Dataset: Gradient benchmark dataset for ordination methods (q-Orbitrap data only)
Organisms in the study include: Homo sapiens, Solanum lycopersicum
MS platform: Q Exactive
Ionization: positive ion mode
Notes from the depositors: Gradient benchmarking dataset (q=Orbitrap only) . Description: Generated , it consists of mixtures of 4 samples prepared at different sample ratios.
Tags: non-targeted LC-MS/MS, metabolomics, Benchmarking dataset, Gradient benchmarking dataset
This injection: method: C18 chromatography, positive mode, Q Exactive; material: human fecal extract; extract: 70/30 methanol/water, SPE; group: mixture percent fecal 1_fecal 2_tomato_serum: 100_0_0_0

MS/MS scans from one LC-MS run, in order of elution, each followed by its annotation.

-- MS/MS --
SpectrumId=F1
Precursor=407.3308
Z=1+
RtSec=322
107.0854; 363 [C8H11+] | 119.0854; 419 [C9H11+] | 121.1011; 347 | 145.1012; 431 [C11H13+] | 173.1324; 344 [C13H17+] |
177.1635; 334 [C13H21+] | 187.1480; 641 [C14H19+] | 201.1635; 696 [C15H21+] | 205.1586; 1000 [C14H21O+] | 407.3299; 634 [C29H43O+ (precursor)]
Result: Composition C29H43O+; not identified further.

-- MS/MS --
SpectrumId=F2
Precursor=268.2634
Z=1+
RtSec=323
71.0858; 55 [C5H11+] | 72.0445; 43 [C3H6NO+] | 81.0699; 90 [C6H9+] | 83.0857; 152 [C6H11+] | 95.0852; 72 [C7H11+] |
97.1011; 111 [C7H13+] | 109.1008; 54 [C8H13+] | 111.1168; 53 [C8H15+] | 226.2527; 431 [C15H32N+ (C2H2O lost)] | 268.2632; 1000 [C17H34NO+ (precursor)]
Result: Ion C17H34NO+, likely [M+H]+ of C17H33NO; structure open.

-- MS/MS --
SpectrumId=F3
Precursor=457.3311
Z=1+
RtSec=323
81.0700; 390 [C6H9+] | 95.0854; 523 [C7H11+] | 107.0854; 467 [C8H11+] | 121.1011; 399 | 133.1010; 420 |
163.1481; 434 [C12H19+] | 165.0909; 640 | 189.1636; 461 [C14H21+] | 203.1793; 1000 [C15H23+] | 457.3303; 904 [C29H45O4+ (precursor)]
Result: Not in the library, but it fragments like 3-Hydroxy-11-ursen-28,13-olide (CC1CCC23CCC4(C)C5(C)CCC6C(C)(C)C(O)CCC6(C)C5C=CC4(OC2=O)C3C1C) offset by +1.9793 = +O -CH2. So [M+H]+ of C29H44O4. Treat the relationship as a lead only.

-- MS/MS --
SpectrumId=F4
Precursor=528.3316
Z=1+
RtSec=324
107.0855; 212 [C8H11+] | 133.1011; 178 | 135.1167; 214 | 136.0392; 194 [C7H6NO2+] | 147.1167; 181 [C11H15+] |
215.1794; 171 [C16H23+] | 236.0916; 252 [C12H14NO4+] | 321.2573; 211 [C24H33+] | 339.2680; 381 [C24H35O+] | 492.3104; 1000 [C31H42NO4+ (2 H2O lost)]
Result: Ion C31H46NO6+, likely [M+H]+ of C31H45NO6; structure open. Likely class: Steroids and steroid derivatives.
Possible structures for C31H45NO6 [M+H]+ (probability): CC(CCC(=O)Nc1ccc(O)c(C(=O)O)c1)C1CCC2C3CCC4CC(O)CCC4(C)C3CC(O)C12C (in silico) 0.15; CC(CCC(=O)Nc1ccc(O)c(C(=O)O)c1)C1CCC2C3C(O)CC4CC(O)CCC4(C)C3CCC12C 0.06; other 0.79

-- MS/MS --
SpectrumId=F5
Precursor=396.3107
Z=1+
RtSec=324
79.0543; 67 [C6H7+] | 81.0700; 209 [C6H9+] | 93.0699; 99 [C7H9+] | 95.0855; 201 [C7H11+] | 107.0855; 61 [C8H11+] |
109.1011; 54 [C8H13+] | 121.1011; 112 | 135.1167; 99 | 149.1324; 45 [C11H17+] | 236.2371; 1000 [C16H30N+]
Result: Composition C23H42NO4+; not identified further. Likely class: Fatty Acyls.

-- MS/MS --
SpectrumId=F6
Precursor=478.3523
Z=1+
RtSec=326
81.0701; 69 [C6H9+] | 95.0855; 69 [C7H11+] | 149.0959; 57 [C10H13O+] | 165.0909; 1000 [C10H13O2+] | 177.0910; 72 [C11H13O2+] |
203.1061; 58 [C13H15O2+] | 205.1220; 104 [C13H17O2+] | 371.2929; 83 | 399.2888; 192 [C26H39O3+ (C2H9NO2 lost)] | 417.2994; 472 [C26H41O4+ (C2H7NO lost)]
Result: Composition C28H48NO5+; not identified further.

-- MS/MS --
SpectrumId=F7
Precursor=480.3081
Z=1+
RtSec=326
71.0732; 29 | 86.0965; 311 [C5H12N+] | 99.0439; 28 | 104.1069; 906 [C5H14NO+] | 118.0497; 40 [C4H8NO3+] |
124.9996; 144 [C2H6O4P+] | 184.0732; 1000 [C5H15NO4P+] | 418.2024; 37 | 462.2918; 78 | 480.3072; 144 [C23H47NO7P+ (precursor)]
Result: Fragments are those of a lysophosphatidylcholine. Mass fits LPC 15:1, C23H46NO7P, as [M+H]+.

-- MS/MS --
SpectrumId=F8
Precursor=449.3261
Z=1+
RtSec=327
97.0648; 175 [C6H9O+] | 115.0754; 217 [C6H11O2+] | 145.1010; 152 [C11H13+] | 159.1168; 169 [C12H15+] | 189.1635; 155 [C14H21+] |
287.2002; 344 [C19H27O2+] | 317.2473; 160 [C21H33O2+] | 413.3047; 1000 [C27H41O3+ (2 H2O lost)] | 431.3143; 174 [C27H43O4+ (H2O lost)] | 449.3264; 204 [C27H45O5+ (precursor)]
Result: Composition C27H45O5+; not identified further.

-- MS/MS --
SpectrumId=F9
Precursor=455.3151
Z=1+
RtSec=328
95.0855; 702 [C7H11+] | 119.0854; 957 [C9H11+] | 121.1011; 588 | 173.1324; 803 [C13H17+] | 177.1637; 701 [C13H21+] |
187.1480; 658 [C14H19+] | 189.1635; 743 [C14H21+] | 191.1792; 1000 [C14H23+] | 203.1794; 549 [C15H23+] | 219.1379; 595 [C14H19O2+]
Result: Composition C29H43O4+; not identified further.

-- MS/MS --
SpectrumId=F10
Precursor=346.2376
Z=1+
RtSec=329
74.0966; 60 [C4H12N+] | 81.0336; 68 [C5H5O+] | 81.0700; 54 [C6H9+] | 107.0490; 96 [C7H7O+] | 123.0439; 999 [C7H7O2+] |
131.0490; 57 [C9H7O+] | 149.0597; 150 [C9H9O2+] | 163.0751; 110 [C10H11O2+] | 273.1484; 77 [C17H21O3+ (C4H11N lost)] | 346.2376; 1000 [C21H32NO3+ (precursor)]
Result: Composition C21H32NO3+; not identified further. Likely class: Phenols.

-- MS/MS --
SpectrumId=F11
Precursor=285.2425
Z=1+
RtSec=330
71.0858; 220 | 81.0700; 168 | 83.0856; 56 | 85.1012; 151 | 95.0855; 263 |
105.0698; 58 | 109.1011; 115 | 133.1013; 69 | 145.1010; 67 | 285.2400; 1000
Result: Unassigned.

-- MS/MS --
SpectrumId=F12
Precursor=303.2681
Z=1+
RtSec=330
81.0336; 265 | 81.0700; 454 [C6H9+] | 91.0542; 270 [C7H7+] | 93.0699; 285 [C7H9+] | 95.0855; 529 [C7H11+] |
121.1011; 402 | 133.1012; 272 | 145.1011; 285 [C11H13+] | 285.2575; 492 [C21H33+ (H2O lost)] | 303.2681; 1000 [C21H35O+ (precursor)]
Result: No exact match. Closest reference: FA 18:3 ([M+H-H2O]+ 261.2213), shifted by +42.0470 (+C3H6). Ion formula C21H35O+. Probably C3H6 more (longer chain); the site is not known.

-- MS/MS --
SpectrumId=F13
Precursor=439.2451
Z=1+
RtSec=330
71.0858; 190 [C5H11+] | 81.0701; 133 [C6H9+] | 85.1013; 118 [C6H13+] | 95.0855; 249 [C7H11+] | 98.9842; 319 [H4O4P+] |
109.1011; 113 [C8H13+] | 155.0102; 550 [C3H8O5P+] | 211.2053; 75 [C14H27O+] | 285.2422; 1000 [C17H33O3+] | 421.2354; 124 [C20H38O7P+ (H2O lost)]
Result: Composition C20H40O8P+; not identified further. Likely class: Glycerophospholipids.

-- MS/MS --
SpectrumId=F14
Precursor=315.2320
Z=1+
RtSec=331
79.0544; 443 [C6H7+] | 81.0336; 904 [C5H5O+] | 81.0700; 420 [C6H9+] | 91.0541; 291 [C7H7+] | 93.0699; 289 [C7H9+] |
95.0492; 348 [C6H7O+] | 107.0491; 601 [C7H7O+] | 107.0855; 289 [C8H11+] | 131.0852; 287 [C10H11+] | 315.2317; 1000 [C21H31O2+ (precursor)]
Result: Composition C21H31O2+; not identified further. Possibly formed in the source.

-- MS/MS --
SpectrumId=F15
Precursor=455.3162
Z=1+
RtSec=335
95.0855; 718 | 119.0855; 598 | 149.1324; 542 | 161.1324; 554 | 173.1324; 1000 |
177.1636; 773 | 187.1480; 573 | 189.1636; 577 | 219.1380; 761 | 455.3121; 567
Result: No confident match or formula.

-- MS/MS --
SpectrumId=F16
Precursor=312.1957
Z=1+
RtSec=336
81.0701; 141 [C6H9+] | 83.0491; 163 [C5H7O+] | 129.0697; 243 [C10H9+] | 130.0651; 367 [C9H8N+] | 156.0806; 580 [C11H10N+] |
168.0809; 199 [C12H10N+] | 170.0967; 171 [C12H12N+] | 254.2476; 277 | 294.1848; 245 [C20H24NO+ (H2O lost)] | 312.1956; 1000 [C20H26NO2+ (precursor)]
Result: Composition C20H26NO2+; not identified further.

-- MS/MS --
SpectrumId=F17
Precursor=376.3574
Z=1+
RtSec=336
81.0700; 19 | 91.0542; 654 [C7H7+] | 95.0854; 22 | 119.0855; 114 [C9H11+] | 177.0910; 18 |
178.0944; 23 | 191.1061; 20 | 284.2945; 211 [C18H38NO+ (C7H8 lost)] | 358.2790; 39 | 376.3571; 1000 [C25H46NO+ (precursor)]
Result: Composition C25H46NO+; not identified further. Likely class: Benzene and substituted derivatives.

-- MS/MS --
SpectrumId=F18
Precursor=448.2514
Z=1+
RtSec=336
79.0544; 209 [C6H7+] | 86.0059; 359 [C3H4NS+] | 91.0542; 272 [C7H7+] | 93.0698; 192 [C7H9+] | 105.0698; 167 [C8H9+] |
116.0705; 287 [C5H10NO2+] | 132.0113; 1000 [C4H6NO2S+] | 388.2296; 248 [C23H34NO2S+ (C2H4O2 lost)] | 402.2461; 321 [C24H36NO2S+ (CH2O2 lost)] | 448.2513; 681 [C25H38NO4S+ (precursor)]
Result: Level 4: C25H37NO4S | [M+H]+.

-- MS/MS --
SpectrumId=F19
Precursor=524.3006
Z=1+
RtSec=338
136.0390; 133 [C7H6NO2+] | 145.1010; 318 [C11H13+] | 147.1167; 698 [C11H15+] | 199.1478; 182 [C15H19+] | 307.2430; 200 [C23H31+] |
325.2523; 1000 [C23H33O+] | 335.2362; 177 [C24H31O+] | 353.2477; 245 [C24H33O2+] | 371.2577; 492 [C24H35O3+] | 524.2977; 198 [C31H42NO6+ (precursor)]
Result: Level 4: C31H42NO6+.

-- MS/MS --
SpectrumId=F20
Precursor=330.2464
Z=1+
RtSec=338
81.0700; 1000 [C6H9+] | 83.0855; 383 [C6H11+] | 93.0700; 355 [C7H9+] | 95.0855; 648 [C7H11+] | 97.1011; 355 [C7H13+] |
109.1011; 705 [C8H13+] | 173.1173; 463 | 193.1950; 922 [C14H25+] | 217.1953; 324 [C16H25+] | 313.2192; 640 [C18H33O2S+ (NH3 lost)]
Result: Formula only (level 4): C18H35NO2S, [M+H]+.

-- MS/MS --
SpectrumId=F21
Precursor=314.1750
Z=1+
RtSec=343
86.0965; 217 [C5H12N+] | 90.0549; 51 [C3H8NO2+] | 103.0542; 260 [C8H7+] | 112.0756; 265 [C6H10NO+] | 131.0491; 1000 [C9H7O+] |
135.0439; 80 [C8H7O2+] | 138.0912; 142 [C8H12NO+] | 161.0596; 411 [C10H9O2+] | 201.0907; 83 [C13H13O2+] | 314.1748; 622 [C19H24NO3+ (precursor)]
Result: Composition C19H24NO3+; not identified further. Likely class: Benzodioxoles.

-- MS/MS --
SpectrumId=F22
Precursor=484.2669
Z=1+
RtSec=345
71.0858; 94 [C5H11+] | 81.0701; 75 [C6H9+] | 85.1012; 76 [C6H13+] | 88.0393; 574 [C3H6NO2+] | 95.0854; 116 [C7H11+] |
98.9841; 173 [H4O4P+] | 106.0498; 258 [C3H8NO3+] | 155.0102; 305 [C3H8O5P+] | 299.2578; 1000 [C18H35O3+] | 379.2239; 150 [C18H36O6P+]
Result: Lipid LPS 15:0 (C21H42NO9P, [M+H]+); chains and positions are not fixed.

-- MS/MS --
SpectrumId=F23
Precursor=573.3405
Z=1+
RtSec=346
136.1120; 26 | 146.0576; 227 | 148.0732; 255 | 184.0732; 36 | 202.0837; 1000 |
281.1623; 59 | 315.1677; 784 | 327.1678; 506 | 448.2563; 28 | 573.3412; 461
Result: Unassigned.

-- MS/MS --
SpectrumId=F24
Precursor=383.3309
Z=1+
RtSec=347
81.0700; 378 [C6H9+] | 95.0856; 335 [C7H11+] | 107.0853; 277 [C8H11+] | 109.1013; 428 [C8H13+] | 121.1012; 250 |
133.1012; 233 | 135.1167; 243 | 161.1325; 260 [C12H17+] | 215.1794; 226 [C16H23+] | 383.3307; 1000 [C27H43O+ (precursor)]
Result: C27H44O2, seen as [M+H-H2O]+. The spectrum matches 24-oxocholesterol (LMST01010133), C1CC(O)CC2=CCC3C(CCC4(C)C(C(C)CCC(=O)C(C)C)CCC34)C12C (MSI level 2).

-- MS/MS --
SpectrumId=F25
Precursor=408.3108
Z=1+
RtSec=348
107.0855; 63 [C8H11+] | 119.0855; 56 [C9H11+] | 147.1166; 59 [C11H15+] | 159.1168; 73 [C12H15+] | 213.1638; 94 [C16H21+] |
319.2421; 101 [C24H31+ (H11NO4 lost)] | 337.2522; 435 [C24H33O+ (H9NO3 lost)] | 355.2629; 1000 [C24H35O2+ (2 H2O + NH3 lost)] | 373.2736; 375 [C24H37O3+ (H2O + NH3 lost)] | 408.3093; 82 [C24H42NO4+ (precursor)]
Result: Composition C24H42NO4+; not identified further. Likely class: Steroids and steroid derivatives.

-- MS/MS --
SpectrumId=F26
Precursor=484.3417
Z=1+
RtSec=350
81.0700; 124 [C6H9+] | 107.0854; 115 [C8H11+] | 108.0442; 111 | 110.0600; 252 [C6H8NO+] | 135.1165; 126 |
192.1018; 175 [C11H14NO2+] | 215.1794; 106 [C16H23+] | 321.2571; 170 [C24H33+] | 339.2681; 338 [C24H35O+] | 448.3206; 1000 [C30H42NO2+ (2 H2O lost)]
Result: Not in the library, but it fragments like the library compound (CC(CCC(=O)Oc1ccc(O)cc1)C1CCC2C3C(O)CC4CC(O)CCC4(C)C3CCC12C) offset by -0.9840 = +HN -O. Formula C30H45NO4, [M+H]+. The scaffold is a hypothesis.

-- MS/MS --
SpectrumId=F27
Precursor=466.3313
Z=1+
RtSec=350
81.0700; 135 [C6H9+] | 107.0854; 161 [C8H11+] | 108.0443; 120 | 110.0599; 266 [C6H8NO+] | 119.0854; 155 [C9H11+] |
192.1015; 179 | 321.2578; 158 [C24H33+] | 339.2679; 322 | 448.3196; 1000 [C30H42NO2+ (H2O lost)] | 466.3270; 121 [C30H44NO3+ (precursor)]
Result: Level 3: related to the [M+H]+ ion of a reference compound, CC(CCCNc1ccc(O)cc1)C1CCC2C3CC(O)C4CC(O)CCC4(C)C3CCC12C, with -H4 (-4.0313 Da). Likely C30H43NO3, observed as [M+H]+. Treat the relationship as a lead only.

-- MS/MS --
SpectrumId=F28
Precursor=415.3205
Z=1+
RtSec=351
81.0700; 111 | 95.0855; 133 [C7H11+] | 105.0698; 108 [C8H9+] | 107.0855; 112 [C8H11+] | 119.0854; 283 [C9H11+] |
145.1010; 195 [C11H13+] | 147.1167; 111 [C11H15+] | 159.1166; 167 [C12H15+] | 397.3098; 1000 [C27H41O2+ (H2O lost)] | 415.3207; 205 [C27H43O3+ (precursor)]
Result: Neutral formula C27H46O5 ([M+H-2H2O]+); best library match trihydroxycholestanoic acid, SMILES CC(CCCC(C)C1CCC2C3C(O)CC4CC(O)CCC4(C)C3CC(O)C12C)C(=O)O. A positional isomer or stereoisomer could give the same spectrum. Belongs to Lipids and lipid-like molecules / Steroids and steroid derivatives.

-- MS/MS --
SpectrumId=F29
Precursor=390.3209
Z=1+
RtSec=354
86.0601; 814 [C4H8NO+] | 88.0756; 191 [C4H10NO+] | 90.0550; 138 [C3H8NO2+] | 102.0549; 144 [C4H8NO2+] | 132.0654; 1000 [C5H10NO3+] |
290.2834; 188 [C20H36N+] | 326.3055; 142 [C20H40NO2+ (CH2O2 + H2O lost)] | 344.3151; 139 [C20H42NO3+ (CH2O2 lost)] | 372.3116; 278 [C21H42NO4+ (H2O lost)] | 390.3214; 944 [C21H44NO5+ (precursor)]
Result: Ion C21H44NO5+, likely [M+H]+ of C21H43NO5; structure open.
Possible structures for C21H43NO5 [M+H]+ (probability): CCCCCCCCCCCCCCC(O)C(O)C(CO)NC(C)C(=O)O (in silico) 0.18; other 0.82

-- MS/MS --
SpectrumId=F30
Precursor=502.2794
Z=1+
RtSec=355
79.0544; 53 [C6H7+] | 81.0700; 51 [C6H9+] | 93.0698; 56 [C7H9+] | 246.0756; 53 [C13H12NO4+] | 282.1125; 64 [C17H16NO3+] |
300.1227; 173 [C17H18NO4+] | 406.2374; 753 [C26H32NO3+ (C2H8O4 lost)] | 424.2478; 1000 [C26H34NO4+ (C2H6O3 lost)] | 466.2582; 98 [C28H36NO5+ (2 H2O lost)] | 484.2685; 909 [C28H38NO6+ (H2O lost)]
Result: Composition C28H40NO7+; not identified further.
